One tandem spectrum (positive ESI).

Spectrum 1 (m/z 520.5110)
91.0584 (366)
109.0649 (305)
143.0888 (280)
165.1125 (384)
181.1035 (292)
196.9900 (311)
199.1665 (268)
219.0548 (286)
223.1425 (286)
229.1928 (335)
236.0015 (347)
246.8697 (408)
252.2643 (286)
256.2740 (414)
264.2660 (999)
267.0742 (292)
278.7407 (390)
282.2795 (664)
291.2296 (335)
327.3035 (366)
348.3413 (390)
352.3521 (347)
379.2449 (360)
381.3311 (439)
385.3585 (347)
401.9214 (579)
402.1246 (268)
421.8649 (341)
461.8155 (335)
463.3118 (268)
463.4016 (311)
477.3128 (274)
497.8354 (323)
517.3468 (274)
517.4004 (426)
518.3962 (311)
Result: Head-group and chain ions give ceramide: Cer 18:1;O2/16:0, C34H67NO3, [M+H-H2O]+. RT = 9.4 min

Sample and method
Organism: Pseudomonas aeruginosa
Instrument: maXis
Treatment: no bicarbonate (control)
Strain: PAO1
Study: Bicarbonate and Pseudomonas 3D
Tags: 3D Microbial culture
